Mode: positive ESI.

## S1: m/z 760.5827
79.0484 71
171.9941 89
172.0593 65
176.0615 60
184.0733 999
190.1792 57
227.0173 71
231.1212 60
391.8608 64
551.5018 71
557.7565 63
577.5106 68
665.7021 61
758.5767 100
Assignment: Level 3: PC 34:1 | C42H82NO8P | [M+H]+. Sum composition; the individual chains are not resolved. RT 7.7 min.
Annotated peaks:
  m/z 551.5018 C35H67O4+
  m/z 231.1212 C11H19O5+
  m/z 190.1792 C10H24NO2+
  m/z 172.0593 C7H10NO4+

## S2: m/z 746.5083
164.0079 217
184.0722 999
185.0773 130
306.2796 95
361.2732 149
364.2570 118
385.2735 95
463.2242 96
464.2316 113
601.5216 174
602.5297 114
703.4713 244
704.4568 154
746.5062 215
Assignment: Level 4: C43H73NO7P+. RT 9.9 min.
Annotated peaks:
  m/z 746.5062 precursor
  m/z 703.4713 C41H68O7P+ (loss of C2H5N)
  m/z 602.5297 C42H68NO+
  m/z 464.2316 C25H37O6P+•
  m/z 463.2242 C25H36O6P+
  m/z 361.2732 C23H37O3+
  m/z 306.2796 C20H36NO+

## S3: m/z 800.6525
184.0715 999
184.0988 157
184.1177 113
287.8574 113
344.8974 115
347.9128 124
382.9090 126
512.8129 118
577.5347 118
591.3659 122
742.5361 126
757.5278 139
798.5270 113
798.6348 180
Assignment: ether phosphatidylcholine; PC O-38:2; C46H90NO7P; [M+H]+. RT 8.0 min.

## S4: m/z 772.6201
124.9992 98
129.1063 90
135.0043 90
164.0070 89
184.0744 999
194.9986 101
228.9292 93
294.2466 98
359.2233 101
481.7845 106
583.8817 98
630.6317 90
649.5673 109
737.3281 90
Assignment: Lipid: PC O-36:2 (C44H86NO7P, [M+H]+). RT 7.2 min.
Annotated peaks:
  m/z 649.5673 C41H78O3P+
  m/z 359.2233 C22H31O4+
  m/z 124.9992 C2H6O4P+

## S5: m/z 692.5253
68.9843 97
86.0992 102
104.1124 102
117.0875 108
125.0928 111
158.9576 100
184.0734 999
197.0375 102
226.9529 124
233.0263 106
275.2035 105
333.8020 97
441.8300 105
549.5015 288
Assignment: [M+H]+ of PC 29:0, C37H74NO8P (rule-based lipid annotation). Only the total of carbons and double bonds is known. RT 9.8 min.
Annotated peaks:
  m/z 549.5015 C32H70O4P+

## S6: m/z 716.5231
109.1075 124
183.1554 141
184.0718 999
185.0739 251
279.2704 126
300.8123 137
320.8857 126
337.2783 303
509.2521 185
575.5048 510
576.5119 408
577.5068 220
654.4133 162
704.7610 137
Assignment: The ion is C39H75NO8P+. Class: Glycerophospholipids. RT 9.5 min.
Annotated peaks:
  m/z 576.5119 C33H71NO4P+
  m/z 575.5048 C37H67O4+
  m/z 337.2783 C24H35N+•

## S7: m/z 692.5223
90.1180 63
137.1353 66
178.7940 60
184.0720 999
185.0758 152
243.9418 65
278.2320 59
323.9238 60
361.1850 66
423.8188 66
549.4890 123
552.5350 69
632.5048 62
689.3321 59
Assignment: [M+H]+ of PC 29:0, C37H74NO8P (rule-based lipid annotation). RT 9.8 min.
Annotated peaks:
  m/z 632.5048 C35H71NO6P+ (loss of C2H4O2)
  m/z 552.5350 C35H70NO3+
  m/z 549.4890 C35H65O4+
  m/z 278.2320 C14H32NO4+

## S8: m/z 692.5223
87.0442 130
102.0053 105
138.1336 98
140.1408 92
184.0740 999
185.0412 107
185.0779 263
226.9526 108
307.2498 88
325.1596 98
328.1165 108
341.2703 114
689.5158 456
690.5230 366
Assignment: phosphatidylcholine; PC 29:0; C37H74NO8P; [M+H]+. RT 9.9 min.
Annotated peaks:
  m/z 341.2703 C20H37O4+
  m/z 87.0442 C4H7O2+

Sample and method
Species: Homo sapiens
Mass spectrometer: maXis
Method: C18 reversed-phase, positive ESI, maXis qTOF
Material: sputum
Data set: Cross Sectional CF Sputum Samples
